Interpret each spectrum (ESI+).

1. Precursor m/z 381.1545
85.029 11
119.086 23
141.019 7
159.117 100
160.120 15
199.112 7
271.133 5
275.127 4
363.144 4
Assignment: Composition C19H25O8+; not identified further. Estimated probability 0.99. Retention 180 s.
Peaks:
363.144: C19H23O7+ loss of H2O
275.127: C16H19O4+
271.133: C17H19O3+
199.112: C14H15O+
159.117: C12H15+
141.019: C6H5O4+
119.086: C9H11+
85.029: C4H5O2+

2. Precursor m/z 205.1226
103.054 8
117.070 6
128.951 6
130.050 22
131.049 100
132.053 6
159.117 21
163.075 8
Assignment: Ion C13H17O2+, likely [M+H]+ of C13H16O2; structure open. Estimated probability 0.95. Retention 176 s.
Possible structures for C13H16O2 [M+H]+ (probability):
Butyl cinnamate, CCCCOC(=O)C=Cc1ccccc1 (11%)
Isobutyl cinnamate, CC(C)COC(=O)C=Cc1ccccc1 (9%)
other (80%)
Peaks:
163.075: C10H11O2+ loss of C3H6
159.117: C12H15+ loss of CH2O2
131.049: C9H7O+ loss of C4H10O
117.070: C9H9+ loss of C4H8O2
103.054: C8H7+

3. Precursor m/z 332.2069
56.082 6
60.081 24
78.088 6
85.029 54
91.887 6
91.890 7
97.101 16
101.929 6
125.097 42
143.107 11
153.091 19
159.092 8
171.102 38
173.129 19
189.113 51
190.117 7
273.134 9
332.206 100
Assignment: Fragments are those of a acylcarnitine. Mass fits CAR 9:1;O2, C16H29NO6, as [M+H]+. The places of the oxygens and of any double bond are not determined. Retention 154 s.
Peaks:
332.206: C16H30NO6+ (precursor)
273.134: C13H21O6+ loss of C3H9N
189.113: C9H17O4+
171.102: C9H15O3+
153.091: C9H13O2+
143.107: C8H15O2+
125.097: C8H13O+
97.101: C7H13+
85.029: C4H5O2+
60.081: C3H10N+

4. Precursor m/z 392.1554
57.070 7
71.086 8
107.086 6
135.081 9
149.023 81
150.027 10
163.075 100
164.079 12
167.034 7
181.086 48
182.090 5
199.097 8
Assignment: Ion C16H26NO10+, likely [M+NH4]+ of C16H22O10; structure open. Estimated probability 0.95. Retention 169 s.
Possible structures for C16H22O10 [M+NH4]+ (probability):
CC(=CC1C(C(=O)OC2OC(C(=O)O)C(O)C(O)C2O)C1(C)C)C(=O)O (13%)
other (87%)
Peaks:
199.097: C10H15O4+
181.086: C10H13O3+
167.034: C8H7O4+
163.075: C10H11O2+
149.023: C8H5O3+
135.081: C9H11O+
107.086: C8H11+
71.086: C5H11+
57.070: C4H9+

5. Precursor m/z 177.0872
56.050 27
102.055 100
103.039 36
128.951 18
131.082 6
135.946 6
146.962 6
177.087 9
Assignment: Ion C6H13N2O4+, likely [M+H]+ of C6H12N2O4; structure open. Estimated probability 0.99. Retention 177 s.
Possible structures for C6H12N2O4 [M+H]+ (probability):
Ethylenediaminediacetic acid, O=C(O)CNCCNCC(=O)O (50%)
2-amino-4-(2-aminoacetyl)oxybutanoic acid, NCC(=O)OCCC(N)C(=O)O (6%)
other (44%)
Peaks:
177.087: C6H13N2O4+ (precursor)
131.082: C5H11N2O2+ loss of CH2O2
103.039: C4H7O3+ loss of C2H6N2O
102.055: C4H8NO2+ loss of C2H5NO2
56.050: C3H6N+

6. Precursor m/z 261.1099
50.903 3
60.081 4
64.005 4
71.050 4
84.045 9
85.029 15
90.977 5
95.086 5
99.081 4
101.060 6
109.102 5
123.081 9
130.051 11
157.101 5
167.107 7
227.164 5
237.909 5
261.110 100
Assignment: Ion C13H18NaO4+, likely [M+Na]+ of C13H18O4; structure open. Another ion of the same compound would help confirm this. Estimated probability 0.90. Retention 167 s.
Peaks:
261.110: C13H18NaO4+ (precursor)
167.107: C10H15O2+ loss of C3H3NaO2
157.101: C12H13+
123.081: C8H11O+
109.102: C8H13+
101.060: C5H9O2+
99.081: C6H11O+
95.086: C7H11+
85.029: C4H5O2+
71.050: C4H7O+

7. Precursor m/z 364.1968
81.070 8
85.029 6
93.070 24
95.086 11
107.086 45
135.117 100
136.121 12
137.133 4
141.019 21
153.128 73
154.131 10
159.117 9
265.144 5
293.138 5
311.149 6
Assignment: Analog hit: 2-(hydroxymethyl)-6-(6-hydroxy-6-methyl-3-propan-2-ylcyclohex-3-en-1-yl)oxyoxane-3,4,5-triol | CC(C)C1=CCC(C)(O)C(OC2OC(CO)C(O)C(O)C2O)C1 | [M+NH4]+ | delta +13.9793 | +O -H2. So [M+NH4]+ of C16H26O8. The scaffold is a hypothesis. Retention 182 s.
Peaks:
153.128: C10H17O+
141.019: C6H5O4+
135.117: C10H15+
107.086: C8H11+
95.086: C7H11+
93.070: C7H9+
85.029: C4H5O2+
81.070: C6H9+

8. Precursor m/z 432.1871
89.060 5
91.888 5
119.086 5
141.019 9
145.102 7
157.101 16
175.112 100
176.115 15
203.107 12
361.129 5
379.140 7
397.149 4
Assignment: Ion C19H30NO10+, likely [M+NH4]+ of C19H26O10; structure open. Estimated probability 0.98. Retention 150 s.
Peaks:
397.149: C19H25O9+ loss of H2O + NH3
379.140: C19H23O8+ loss of 2 H2O + NH3
361.129: C19H21O7+ loss of H9NO3
203.107: C13H15O2+
175.112: C12H15O+
157.101: C12H13+
145.102: C11H13+
141.019: C6H5O4+
119.086: C9H11+
89.060: C4H9O2+

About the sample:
Sample origin: Homo sapiens
Mass spectrometer: Q Exactive
Study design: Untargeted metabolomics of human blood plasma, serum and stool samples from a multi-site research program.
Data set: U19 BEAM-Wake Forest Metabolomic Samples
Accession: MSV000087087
